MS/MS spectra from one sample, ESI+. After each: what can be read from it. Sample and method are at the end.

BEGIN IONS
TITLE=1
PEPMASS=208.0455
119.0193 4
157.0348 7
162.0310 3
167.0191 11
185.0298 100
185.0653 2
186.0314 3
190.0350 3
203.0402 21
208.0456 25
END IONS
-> Unknown. CE 27.5.

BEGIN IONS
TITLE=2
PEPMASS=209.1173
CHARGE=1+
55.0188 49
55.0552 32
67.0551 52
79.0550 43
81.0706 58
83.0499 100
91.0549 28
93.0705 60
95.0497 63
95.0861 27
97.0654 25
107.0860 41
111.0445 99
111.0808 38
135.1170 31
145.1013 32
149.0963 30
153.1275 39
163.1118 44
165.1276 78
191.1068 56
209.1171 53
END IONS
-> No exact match. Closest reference: 5-(6-Methyl-6-hydroxyheptyl)furan-2(5H)-one, CC(C)(O)CCCCCC1C=CC(=O)O1 ([M+H-H2O]+ 195.1380), shifted by +13.9793 (+O -H2). That gives C12H17O3+. The formula is firmer than the structure. CE 27.5.
Assigned peaks: m/z 209.1171 precursor | m/z 191.1068 C12H15O2+ (H2O lost) | m/z 163.1118 C11H15O+ (CH2O2 lost) | m/z 149.0963 C10H13O+ (C2H4O2 lost) | m/z 135.1170 C10H15+ (C2H2O3 lost) | m/z 111.0808 C7H11O+ (C5H6O2 lost) | m/z 111.0445 C6H7O2+ (C6H10O lost) | m/z 107.0860 C8H11+ | m/z 97.0654 C6H9O+ | m/z 95.0861 C7H11+ | m/z 95.0497 C6H7O+ | m/z 93.0705 C7H9+ | m/z 91.0549 C7H7+ | m/z 83.0499 C5H7O+ | m/z 81.0706 C6H9+ | m/z 79.0550 C6H7+ | m/z 67.0551 C5H7+ | m/z 55.0552 C4H7+ | m/z 55.0188 C3H3O+

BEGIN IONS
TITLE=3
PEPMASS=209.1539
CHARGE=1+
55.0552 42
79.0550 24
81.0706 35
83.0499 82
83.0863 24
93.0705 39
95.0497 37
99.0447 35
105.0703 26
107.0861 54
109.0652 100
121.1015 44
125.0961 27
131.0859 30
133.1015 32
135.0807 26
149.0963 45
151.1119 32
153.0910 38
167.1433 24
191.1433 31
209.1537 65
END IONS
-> Composition C13H21O2+; not identified further. CE 27.5.
Assigned peaks: m/z 209.1537 precursor | m/z 191.1433 C13H19O+ (H2O lost) | m/z 167.1433 C11H19O+ (C2H2O lost) | m/z 153.0910 C9H13O2+ (C4H8 lost) | m/z 151.1119 C10H15O+ (C3H6O lost) | m/z 149.0963 C10H13O+ (C3H8O lost) | m/z 135.0807 C9H11O+ (C4H10O lost) | m/z 133.1015 C10H13+ (C3H8O2 lost) | m/z 131.0859 C10H11+ (C3H10O2 lost) | m/z 125.0961 C8H13O+ (C5H8O lost) | m/z 121.1015 C9H13+ (C4H8O2 lost) | m/z 109.0652 C7H9O+ | m/z 107.0861 C8H11+ | m/z 105.0703 C8H9+ | m/z 99.0447 C5H7O2+ | m/z 95.0497 C6H7O+ | m/z 93.0705 C7H9+ | m/z 83.0863 C6H11+ | m/z 83.0499 C5H7O+ | m/z 81.0706 C6H9+ | m/z 79.0550 C6H7+ | m/z 55.0552 C4H7+

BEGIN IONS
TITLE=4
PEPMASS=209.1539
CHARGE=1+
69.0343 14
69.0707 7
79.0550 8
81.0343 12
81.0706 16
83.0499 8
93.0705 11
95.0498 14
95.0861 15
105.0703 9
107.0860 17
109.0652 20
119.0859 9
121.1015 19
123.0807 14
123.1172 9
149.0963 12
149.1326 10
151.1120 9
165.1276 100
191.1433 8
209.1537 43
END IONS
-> Composition C13H21O2+; not identified further. CE 27.5.
Assigned peaks: m/z 209.1537 precursor | m/z 191.1433 C13H19O+ (H2O lost) | m/z 165.1276 C11H17O+ (C2H4O lost) | m/z 151.1120 C10H15O+ (C3H6O lost) | m/z 149.1326 C11H17+ (C2H4O2 lost) | m/z 149.0963 C10H13O+ (C3H8O lost) | m/z 123.1172 C9H15+ (C4H6O2 lost) | m/z 123.0807 C8H11O+ (C5H10O lost) | m/z 121.1015 C9H13+ (C4H8O2 lost) | m/z 119.0859 C9H11+ (C4H10O2 lost) | m/z 109.0652 C7H9O+ | m/z 107.0860 C8H11+ | m/z 105.0703 C8H9+ | m/z 95.0861 C7H11+ | m/z 95.0498 C6H7O+ | m/z 93.0705 C7H9+ | m/z 83.0499 C5H7O+ | m/z 81.0706 C6H9+ | m/z 81.0343 C5H5O+ | m/z 79.0550 C6H7+ | m/z 69.0707 C5H9+ | m/z 69.0343 C4H5O+

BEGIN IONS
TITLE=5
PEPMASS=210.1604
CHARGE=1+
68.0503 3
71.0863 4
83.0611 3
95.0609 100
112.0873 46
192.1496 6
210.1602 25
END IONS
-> Ion C11H20N3O+, likely [M+H]+ of C11H19N3O; structure open. CE 27.5.
Assigned peaks: m/z 210.1602 precursor | m/z 192.1496 C11H18N3+ (H2O lost) | m/z 112.0873 C5H10N3+ (C6H10O lost) | m/z 95.0609 C5H7N2+ | m/z 71.0863 C5H11+

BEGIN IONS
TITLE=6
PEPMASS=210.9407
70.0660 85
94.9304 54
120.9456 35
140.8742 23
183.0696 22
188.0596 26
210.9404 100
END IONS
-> No confident match or formula. CE 27.5.

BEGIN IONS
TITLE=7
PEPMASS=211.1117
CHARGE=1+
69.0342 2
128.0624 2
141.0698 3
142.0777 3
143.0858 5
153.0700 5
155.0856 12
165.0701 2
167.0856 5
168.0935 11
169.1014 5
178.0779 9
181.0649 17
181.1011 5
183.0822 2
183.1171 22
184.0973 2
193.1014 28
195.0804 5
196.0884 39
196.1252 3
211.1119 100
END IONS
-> Ion C15H15O+, likely [M+H]+ of C15H14O; structure open. CE 27.5.
Assigned peaks: m/z 211.1119 precursor | m/z 196.0884 C14H12O+• | m/z 195.0804 C14H11O+ (CH4 lost) | m/z 193.1014 C15H13+ (H2O lost) | m/z 183.1171 C14H15+ (CO lost) | m/z 181.1011 C14H13+ (CH2O lost) | m/z 181.0649 C13H9O+ (C2H6 lost) | m/z 178.0779 C14H10+• | m/z 169.1014 C13H13+ (C2H2O lost) | m/z 168.0935 C13H12+• | m/z 167.0856 C13H11+ (C2H4O lost) | m/z 165.0701 C13H9+ (C2H6O lost) | m/z 155.0856 C12H11+ (C3H4O lost) | m/z 153.0700 C12H9+ (C3H6O lost) | m/z 143.0858 C11H11+ (C4H4O lost) | m/z 141.0698 C11H9+ (C4H6O lost) | m/z 69.0342 C4H5O+

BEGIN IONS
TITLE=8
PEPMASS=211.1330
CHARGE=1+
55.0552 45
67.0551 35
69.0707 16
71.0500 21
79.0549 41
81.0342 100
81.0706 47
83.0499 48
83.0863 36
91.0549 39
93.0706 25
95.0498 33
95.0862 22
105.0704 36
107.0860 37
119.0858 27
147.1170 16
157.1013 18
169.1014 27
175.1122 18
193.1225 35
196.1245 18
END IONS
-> Composition C12H19O3+; not identified further. CE 27.5.
Structure candidates for C12H18O3 [M+H]+, most likely first: 2-furan-octanoic acid, O=C(O)CCCCCCCc1ccco1 (47%) | not listed (53%)
Assigned peaks: m/z 193.1225 C12H17O2+ (H2O lost) | m/z 175.1122 C12H15O+ (2 H2O lost) | m/z 157.1013 C12H13+ (3 H2O lost) | m/z 147.1170 C11H15+ (CH2O2 + H2O lost) | m/z 119.0858 C9H11+ (C3H8O3 lost) | m/z 107.0860 C8H11+ | m/z 105.0704 C8H9+ | m/z 95.0862 C7H11+ | m/z 95.0498 C6H7O+ | m/z 93.0706 C7H9+ | m/z 91.0549 C7H7+ | m/z 83.0863 C6H11+ | m/z 83.0499 C5H7O+ | m/z 81.0706 C6H9+ | m/z 81.0342 C5H5O+ | m/z 79.0549 C6H7+ | m/z 71.0500 C4H7O+ | m/z 69.0707 C5H9+ | m/z 67.0551 C5H7+ | m/z 55.0552 C4H7+

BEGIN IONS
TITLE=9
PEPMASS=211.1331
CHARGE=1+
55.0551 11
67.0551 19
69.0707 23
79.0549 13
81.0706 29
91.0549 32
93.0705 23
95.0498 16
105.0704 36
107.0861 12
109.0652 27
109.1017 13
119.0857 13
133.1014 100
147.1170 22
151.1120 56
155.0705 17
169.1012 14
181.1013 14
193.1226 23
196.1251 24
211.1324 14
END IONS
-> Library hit: Jasmonic acid; C12H18O3; [M+H]+; C(=CCC1C(=O)CCC1CC(=O)O)CC. CE 27.5.
Assigned peaks: m/z 211.1324 precursor | m/z 193.1226 C12H17O2+ (H2O lost) | m/z 155.0705 C8H11O3+ (*CC1C(=O)CCC1CC(=O)O) | m/z 151.1120 C10H15O+ (*C1CCC(=O)C1CC=CCC) | m/z 147.1170 C11H15+ (CH2O2 + H2O lost) | m/z 133.1014 C10H13+ (C2H6O3 lost) | m/z 119.0857 C9H11+ (C3H8O3 lost) | m/z 109.1017 C8H13+ | m/z 109.0652 C7H9O+ | m/z 107.0861 C8H11+ | m/z 105.0704 C8H9+ | m/z 95.0498 C6H7O+ | m/z 93.0705 C7H9+ | m/z 91.0549 C7H7+ | m/z 81.0706 C6H9+ | m/z 79.0549 C6H7+ | m/z 69.0707 C5H9+ (*CC=CCC) | m/z 67.0551 C5H7+ | m/z 55.0551 C4H7+ (*C=CCC)

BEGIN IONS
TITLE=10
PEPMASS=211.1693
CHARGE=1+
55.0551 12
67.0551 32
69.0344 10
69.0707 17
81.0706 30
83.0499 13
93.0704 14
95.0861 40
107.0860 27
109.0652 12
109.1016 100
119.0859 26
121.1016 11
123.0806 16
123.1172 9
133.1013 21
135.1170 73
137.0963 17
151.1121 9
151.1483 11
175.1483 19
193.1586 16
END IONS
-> Composition C13H23O2+; not identified further. CE 27.5.
Assigned peaks: m/z 193.1586 C13H21O+ (H2O lost) | m/z 175.1483 C13H19+ (2 H2O lost) | m/z 151.1483 C11H19+ (C2H4O2 lost) | m/z 151.1121 C10H15O+ (C3H8O lost) | m/z 137.0963 C9H13O+ (C4H10O lost) | m/z 135.1170 C10H15+ (C3H8O2 lost) | m/z 133.1013 C10H13+ (C3H10O2 lost) | m/z 123.1172 C9H15+ (C4H8O2 lost) | m/z 123.0806 C8H11O+ (C5H12O lost) | m/z 121.1016 C9H13+ (C4H10O2 lost) | m/z 109.1016 C8H13+ | m/z 109.0652 C7H9O+ | m/z 107.0860 C8H11+ | m/z 95.0861 C7H11+ | m/z 93.0704 C7H9+ | m/z 83.0499 C5H7O+ | m/z 81.0706 C6H9+ | m/z 69.0707 C5H9+ | m/z 69.0344 C4H5O+ | m/z 67.0551 C5H7+ | m/z 55.0551 C4H7+

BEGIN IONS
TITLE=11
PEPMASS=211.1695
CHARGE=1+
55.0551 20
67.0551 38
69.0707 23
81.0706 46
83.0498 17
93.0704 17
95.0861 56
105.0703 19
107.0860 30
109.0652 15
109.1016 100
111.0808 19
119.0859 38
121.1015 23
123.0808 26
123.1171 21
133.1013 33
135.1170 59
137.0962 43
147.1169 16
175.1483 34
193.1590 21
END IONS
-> Composition C13H23O2+; not identified further. CE 27.5.
Assigned peaks: m/z 193.1590 C13H21O+ (H2O lost) | m/z 175.1483 C13H19+ (2 H2O lost) | m/z 147.1169 C11H15+ (C2H8O2 lost) | m/z 137.0962 C9H13O+ (C4H10O lost) | m/z 135.1170 C10H15+ (C3H8O2 lost) | m/z 133.1013 C10H13+ (C3H10O2 lost) | m/z 123.1171 C9H15+ (C4H8O2 lost) | m/z 123.0808 C8H11O+ (C5H12O lost) | m/z 121.1015 C9H13+ (C4H10O2 lost) | m/z 111.0808 C7H11O+ | m/z 109.1016 C8H13+ | m/z 109.0652 C7H9O+ | m/z 107.0860 C8H11+ | m/z 105.0703 C8H9+ | m/z 95.0861 C7H11+ | m/z 93.0704 C7H9+ | m/z 83.0498 C5H7O+ | m/z 81.0706 C6H9+ | m/z 69.0707 C5H9+ | m/z 67.0551 C5H7+ | m/z 55.0551 C4H7+

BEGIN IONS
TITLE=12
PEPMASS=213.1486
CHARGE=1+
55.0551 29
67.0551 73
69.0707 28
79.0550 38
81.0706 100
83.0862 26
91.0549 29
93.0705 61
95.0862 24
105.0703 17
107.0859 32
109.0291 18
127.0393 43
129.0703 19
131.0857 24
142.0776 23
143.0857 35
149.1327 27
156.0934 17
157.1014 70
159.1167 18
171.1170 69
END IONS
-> Composition C12H21O3+; not identified further. CE 27.5.
Assigned peaks: m/z 159.1167 C12H15+ (3 H2O lost) | m/z 149.1327 C11H17+ (CH2O2 + H2O lost) | m/z 143.0857 C11H11+ (CH10O3 lost) | m/z 131.0857 C10H11+ (C2H10O3 lost) | m/z 129.0703 C10H9+ (C2H12O3 lost) | m/z 127.0393 C6H7O3+ (C6H14 lost) | m/z 109.0291 C6H5O2+ | m/z 107.0859 C8H11+ | m/z 105.0703 C8H9+ | m/z 95.0862 C7H11+ | m/z 93.0705 C7H9+ | m/z 91.0549 C7H7+ | m/z 83.0862 C6H11+ | m/z 81.0706 C6H9+ | m/z 79.0550 C6H7+ | m/z 69.0707 C5H9+ | m/z 67.0551 C5H7+ | m/z 55.0551 C4H7+

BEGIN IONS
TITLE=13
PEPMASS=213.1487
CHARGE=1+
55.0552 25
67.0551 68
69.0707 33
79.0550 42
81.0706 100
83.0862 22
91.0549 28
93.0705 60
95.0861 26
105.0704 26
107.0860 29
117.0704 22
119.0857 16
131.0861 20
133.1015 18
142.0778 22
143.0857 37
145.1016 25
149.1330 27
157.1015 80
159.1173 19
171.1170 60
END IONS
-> Composition C12H21O3+; not identified further. CE 27.5.
Assigned peaks: m/z 159.1173 C12H15+ (3 H2O lost) | m/z 149.1330 C11H17+ (CH2O2 + H2O lost) | m/z 145.1016 C11H13+ (CH8O3 lost) | m/z 143.0857 C11H11+ (CH10O3 lost) | m/z 133.1015 C10H13+ (C2H8O3 lost) | m/z 131.0861 C10H11+ (C2H10O3 lost) | m/z 119.0857 C9H11+ (C3H10O3 lost) | m/z 117.0704 C9H9+ (C3H12O3 lost) | m/z 107.0860 C8H11+ | m/z 105.0704 C8H9+ | m/z 95.0861 C7H11+ | m/z 93.0705 C7H9+ | m/z 91.0549 C7H7+ | m/z 83.0862 C6H11+ | m/z 81.0706 C6H9+ | m/z 79.0550 C6H7+ | m/z 69.0707 C5H9+ | m/z 67.0551 C5H7+ | m/z 55.0552 C4H7+

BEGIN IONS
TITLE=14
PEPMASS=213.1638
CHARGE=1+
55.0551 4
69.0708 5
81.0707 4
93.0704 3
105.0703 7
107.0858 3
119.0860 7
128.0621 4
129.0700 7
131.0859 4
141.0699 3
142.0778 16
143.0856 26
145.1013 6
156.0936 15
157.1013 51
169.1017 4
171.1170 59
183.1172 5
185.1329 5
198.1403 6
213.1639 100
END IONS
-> Composition C16H21+; not identified further. CE 27.5.
Assigned peaks: m/z 213.1639 precursor | m/z 185.1329 C14H17+ (C2H4 lost) | m/z 183.1172 C14H15+ (C2H6 lost) | m/z 171.1170 C13H15+ (C3H6 lost) | m/z 169.1017 C13H13+ (C3H8 lost) | m/z 157.1013 C12H13+ (C4H8 lost) | m/z 156.0936 C12H12+• | m/z 145.1013 C11H13+ (C5H8 lost) | m/z 143.0856 C11H11+ (C5H10 lost) | m/z 142.0778 C11H10+• | m/z 141.0699 C11H9+ (C5H12 lost) | m/z 131.0859 C10H11+ (C6H10 lost) | m/z 129.0700 C10H9+ (C6H12 lost) | m/z 119.0860 C9H11+ (C7H10 lost) | m/z 107.0858 C8H11+ | m/z 105.0703 C8H9+ | m/z 93.0704 C7H9+ | m/z 81.0707 C6H9+ | m/z 69.0708 C5H9+ | m/z 55.0551 C4H7+

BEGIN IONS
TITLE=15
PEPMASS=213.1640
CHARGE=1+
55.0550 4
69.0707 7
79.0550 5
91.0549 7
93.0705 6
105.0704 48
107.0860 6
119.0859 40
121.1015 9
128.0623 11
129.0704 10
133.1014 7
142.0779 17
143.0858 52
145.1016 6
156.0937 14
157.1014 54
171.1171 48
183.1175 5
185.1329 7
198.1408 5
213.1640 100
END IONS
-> Composition C16H21+; not identified further. CE 27.5.
Assigned peaks: m/z 213.1640 precursor | m/z 185.1329 C14H17+ (C2H4 lost) | m/z 183.1175 C14H15+ (C2H6 lost) | m/z 171.1171 C13H15+ (C3H6 lost) | m/z 157.1014 C12H13+ (C4H8 lost) | m/z 156.0937 C12H12+• | m/z 145.1016 C11H13+ (C5H8 lost) | m/z 143.0858 C11H11+ (C5H10 lost) | m/z 142.0779 C11H10+• | m/z 133.1014 C10H13+ (C6H8 lost) | m/z 129.0704 C10H9+ (C6H12 lost) | m/z 128.0623 C10H8+• | m/z 121.1015 C9H13+ (C7H8 lost) | m/z 119.0859 C9H11+ (C7H10 lost) | m/z 107.0860 C8H11+ | m/z 105.0704 C8H9+ | m/z 93.0705 C7H9+ | m/z 91.0549 C7H7+ | m/z 79.0550 C6H7+ | m/z 69.0707 C5H9+ | m/z 55.0550 C4H7+

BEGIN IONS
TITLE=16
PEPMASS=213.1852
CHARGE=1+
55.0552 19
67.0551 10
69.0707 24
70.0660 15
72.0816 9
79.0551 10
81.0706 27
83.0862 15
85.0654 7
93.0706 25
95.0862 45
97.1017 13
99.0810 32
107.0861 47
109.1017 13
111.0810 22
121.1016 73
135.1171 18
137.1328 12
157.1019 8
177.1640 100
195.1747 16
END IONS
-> Precursor ion composition C13H25O2+; no structure assigned. CE 27.5.
Assigned peaks: m/z 195.1747 C13H23O+ (H2O lost) | m/z 177.1640 C13H21+ (2 H2O lost) | m/z 137.1328 C10H17+ (C3H8O2 lost) | m/z 135.1171 C10H15+ (C3H10O2 lost) | m/z 111.0810 C7H11O+ | m/z 109.1017 C8H13+ | m/z 107.0861 C8H11+ | m/z 99.0810 C6H11O+ | m/z 97.1017 C7H13+ | m/z 95.0862 C7H11+ | m/z 93.0706 C7H9+ | m/z 85.0654 C5H9O+ | m/z 83.0862 C6H11+ | m/z 81.0706 C6H9+ | m/z 79.0551 C6H7+ | m/z 69.0707 C5H9+ | m/z 67.0551 C5H7+ | m/z 55.0552 C4H7+

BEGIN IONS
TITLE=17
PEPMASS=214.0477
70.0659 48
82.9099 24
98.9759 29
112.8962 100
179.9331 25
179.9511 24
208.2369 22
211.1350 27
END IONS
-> No annotation. CE 27.5.

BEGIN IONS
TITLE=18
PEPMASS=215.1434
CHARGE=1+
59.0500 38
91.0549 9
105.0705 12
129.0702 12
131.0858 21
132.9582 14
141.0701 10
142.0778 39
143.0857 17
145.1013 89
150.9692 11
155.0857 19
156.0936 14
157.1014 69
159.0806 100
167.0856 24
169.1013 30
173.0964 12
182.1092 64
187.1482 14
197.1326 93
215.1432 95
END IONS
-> Composition C15H19O+; not identified further. Likely class: Prenol lipids. CE 27.5.
Assigned peaks: m/z 215.1432 precursor | m/z 197.1326 C15H17+ (H2O lost) | m/z 187.1482 C14H19+ (CO lost) | m/z 182.1092 C14H14+• | m/z 173.0964 C12H13O+ (C3H6 lost) | m/z 169.1013 C13H13+ (C2H6O lost) | m/z 167.0856 C13H11+ (C2H8O lost) | m/z 159.0806 C11H11O+ (C4H8 lost) | m/z 157.1014 C12H13+ (C3H6O lost) | m/z 156.0936 C12H12+• | m/z 155.0857 C12H11+ (C3H8O lost) | m/z 145.1013 C11H13+ (C4H6O lost) | m/z 143.0857 C11H11+ (C4H8O lost) | m/z 142.0778 C11H10+• | m/z 141.0701 C11H9+ (C4H10O lost) | m/z 131.0858 C10H11+ (C5H8O lost) | m/z 129.0702 C10H9+ (C5H10O lost) | m/z 105.0705 C8H9+ | m/z 91.0549 C7H7+ | m/z 59.0500 C3H7O+

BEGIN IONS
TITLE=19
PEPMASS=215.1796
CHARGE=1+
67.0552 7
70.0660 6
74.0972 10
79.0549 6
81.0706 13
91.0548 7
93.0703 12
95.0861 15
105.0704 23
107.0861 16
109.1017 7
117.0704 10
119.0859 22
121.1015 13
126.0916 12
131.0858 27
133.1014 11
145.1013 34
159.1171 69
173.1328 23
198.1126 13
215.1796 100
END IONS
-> Composition C16H23+; not identified further. CE 27.5.
Assigned peaks: m/z 215.1796 precursor | m/z 173.1328 C13H17+ (C3H6 lost) | m/z 159.1171 C12H15+ (C4H8 lost) | m/z 145.1013 C11H13+ (C5H10 lost) | m/z 133.1014 C10H13+ (C6H10 lost) | m/z 131.0858 C10H11+ (C6H12 lost) | m/z 121.1015 C9H13+ (C7H10 lost) | m/z 119.0859 C9H11+ (C7H12 lost) | m/z 117.0704 C9H9+ (C7H14 lost) | m/z 109.1017 C8H13+ | m/z 107.0861 C8H11+ | m/z 105.0704 C8H9+ | m/z 95.0861 C7H11+ | m/z 93.0703 C7H9+ | m/z 91.0548 C7H7+ | m/z 81.0706 C6H9+ | m/z 79.0549 C6H7+ | m/z 67.0552 C5H7+

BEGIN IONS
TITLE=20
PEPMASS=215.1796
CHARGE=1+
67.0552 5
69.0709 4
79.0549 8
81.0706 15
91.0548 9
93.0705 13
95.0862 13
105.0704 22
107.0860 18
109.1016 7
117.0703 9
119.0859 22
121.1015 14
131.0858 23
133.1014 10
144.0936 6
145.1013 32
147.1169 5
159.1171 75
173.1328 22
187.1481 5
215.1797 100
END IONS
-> Composition C16H23+; not identified further. CE 27.5.
Assigned peaks: m/z 215.1797 precursor | m/z 187.1481 C14H19+ (C2H4 lost) | m/z 173.1328 C13H17+ (C3H6 lost) | m/z 159.1171 C12H15+ (C4H8 lost) | m/z 147.1169 C11H15+ (C5H8 lost) | m/z 145.1013 C11H13+ (C5H10 lost) | m/z 133.1014 C10H13+ (C6H10 lost) | m/z 131.0858 C10H11+ (C6H12 lost) | m/z 121.1015 C9H13+ (C7H10 lost) | m/z 119.0859 C9H11+ (C7H12 lost) | m/z 117.0703 C9H9+ (C7H14 lost) | m/z 109.1016 C8H13+ | m/z 107.0860 C8H11+ | m/z 105.0704 C8H9+ | m/z 95.0862 C7H11+ | m/z 93.0705 C7H9+ | m/z 91.0548 C7H7+ | m/z 81.0706 C6H9+ | m/z 79.0549 C6H7+ | m/z 69.0709 C5H9+ | m/z 67.0552 C5H7+

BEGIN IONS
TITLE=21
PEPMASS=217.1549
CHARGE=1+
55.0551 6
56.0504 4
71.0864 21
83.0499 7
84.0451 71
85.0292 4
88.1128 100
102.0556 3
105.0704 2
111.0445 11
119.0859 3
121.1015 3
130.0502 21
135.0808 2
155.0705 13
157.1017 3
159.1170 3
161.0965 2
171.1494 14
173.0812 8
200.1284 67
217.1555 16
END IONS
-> Ion C10H21N2O3+, likely [M+H]+ of C10H20N2O3; structure open. Likely class: Carboxylic acids and derivatives. CE 27.5.
Structure candidates for C10H20N2O3 [M+H]+, most likely first: 2-amino-5-oxo-5-(pentylamino)pentanoic acid, CCCCCNC(=O)CCC(N)C(=O)O (17%) | CC(C)CCNC(=O)CCC(N)C(=O)O (in silico) (8%) | 2-amino-5-(2-methylbutylamino)-5-oxopentanoic acid, CCC(C)CNC(=O)CCC(N)C(=O)O (in silico) (5%) | not listed (70%)
Assigned peaks: m/z 217.1555 precursor | m/z 200.1284 C10H18NO3+ (NH3 lost) | m/z 171.1494 C9H19N2O+ (CH2O2 lost) | m/z 130.0502 C5H8NO3+ (C5H13N lost) | m/z 111.0445 C6H7O2+ | m/z 88.1128 C5H14N+ | m/z 84.0451 C4H6NO+ | m/z 83.0499 C5H7O+ | m/z 71.0864 C5H11+ | m/z 55.0551 C4H7+

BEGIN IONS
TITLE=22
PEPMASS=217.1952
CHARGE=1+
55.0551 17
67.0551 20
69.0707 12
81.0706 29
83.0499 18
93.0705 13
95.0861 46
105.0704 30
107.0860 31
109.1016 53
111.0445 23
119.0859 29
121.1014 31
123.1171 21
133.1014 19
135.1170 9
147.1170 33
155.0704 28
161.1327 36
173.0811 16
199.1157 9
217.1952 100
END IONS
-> Composition C16H25+; not identified further. CE 27.5.
Assigned peaks: m/z 217.1952 precursor | m/z 161.1327 C12H17+ (C4H8 lost) | m/z 147.1170 C11H15+ (C5H10 lost) | m/z 135.1170 C10H15+ (C6H10 lost) | m/z 133.1014 C10H13+ (C6H12 lost) | m/z 123.1171 C9H15+ (C7H10 lost) | m/z 121.1014 C9H13+ (C7H12 lost) | m/z 119.0859 C9H11+ (C7H14 lost) | m/z 109.1016 C8H13+ | m/z 107.0860 C8H11+ | m/z 105.0704 C8H9+ | m/z 95.0861 C7H11+ | m/z 93.0705 C7H9+ | m/z 81.0706 C6H9+ | m/z 69.0707 C5H9+ | m/z 67.0551 C5H7+ | m/z 55.0551 C4H7+

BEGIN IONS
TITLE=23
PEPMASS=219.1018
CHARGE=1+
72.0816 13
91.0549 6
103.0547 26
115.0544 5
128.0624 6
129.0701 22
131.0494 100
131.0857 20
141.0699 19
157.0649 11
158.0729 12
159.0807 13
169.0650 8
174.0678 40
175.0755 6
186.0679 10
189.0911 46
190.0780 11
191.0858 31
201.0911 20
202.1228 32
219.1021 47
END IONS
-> Composition C13H15O3+; not identified further. CE 27.5.
Assigned peaks: m/z 219.1021 precursor | m/z 201.0911 C13H13O2+ (H2O lost) | m/z 189.0911 C12H13O2+ (CH2O lost) | m/z 175.0755 C11H11O2+ (C2H4O lost) | m/z 174.0678 C11H10O2+• | m/z 169.0650 C12H9O+ (CH6O2 lost) | m/z 159.0807 C11H11O+ (C2H4O2 lost) | m/z 158.0729 C11H10O+• | m/z 157.0649 C11H9O+ (C2H6O2 lost) | m/z 141.0699 C11H9+ (C2H6O3 lost) | m/z 131.0857 C10H11+ (C3H4O3 lost) | m/z 131.0494 C9H7O+ (C4H8O2 lost) | m/z 129.0701 C10H9+ (C3H6O3 lost) | m/z 115.0544 C9H7+ | m/z 103.0547 C8H7+ | m/z 91.0549 C7H7+

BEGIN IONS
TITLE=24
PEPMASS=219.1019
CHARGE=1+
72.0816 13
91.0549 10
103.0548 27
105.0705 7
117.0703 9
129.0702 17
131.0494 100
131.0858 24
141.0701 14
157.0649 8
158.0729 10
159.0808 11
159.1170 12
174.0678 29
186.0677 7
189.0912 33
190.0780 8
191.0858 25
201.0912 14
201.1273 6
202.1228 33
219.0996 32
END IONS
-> Composition C13H15O3+; not identified further. CE 27.5.
Assigned peaks: m/z 219.0996 precursor | m/z 201.0912 C13H13O2+ (H2O lost) | m/z 189.0912 C12H13O2+ (CH2O lost) | m/z 174.0678 C11H10O2+• | m/z 159.0808 C11H11O+ (C2H4O2 lost) | m/z 157.0649 C11H9O+ (C2H6O2 lost) | m/z 141.0701 C11H9+ (C2H6O3 lost) | m/z 131.0858 C10H11+ (C3H4O3 lost) | m/z 131.0494 C9H7O+ (C4H8O2 lost) | m/z 129.0702 C10H9+ (C3H6O3 lost) | m/z 117.0703 C9H9+ | m/z 105.0705 C8H9+ | m/z 103.0548 C8H7+ | m/z 91.0549 C7H7+

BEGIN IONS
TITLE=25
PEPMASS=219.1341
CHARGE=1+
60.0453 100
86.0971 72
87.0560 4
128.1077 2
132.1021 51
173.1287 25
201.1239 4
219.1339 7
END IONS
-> Neutral formula C9H18N2O4 ([M+H]+); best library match Serylleucine, SMILES CC(C)CC(NC(=O)C(N)CO)C(=O)O. Isomers are not excluded. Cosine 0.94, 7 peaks. CE 27.5.
Assigned peaks: m/z 219.1339 precursor | m/z 201.1239 C9H17N2O3+ (H2O lost) | m/z 173.1287 C8H17N2O2+ (CH2O2 lost) | m/z 132.1021 C6H14NO2+ (C3H5NO2 lost) | m/z 128.1077 C7H14NO+ (C2H5NO3 lost) | m/z 87.0560 C3H7N2O+ | m/z 86.0971 C5H12N+ | m/z 60.0453 C2H6NO+

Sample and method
Organism listed for the study: Lycium chinense
Acquired on: Q Exactive
Project: Reference metabolome of Lycium chinense, several tissues, redundant spectra removed
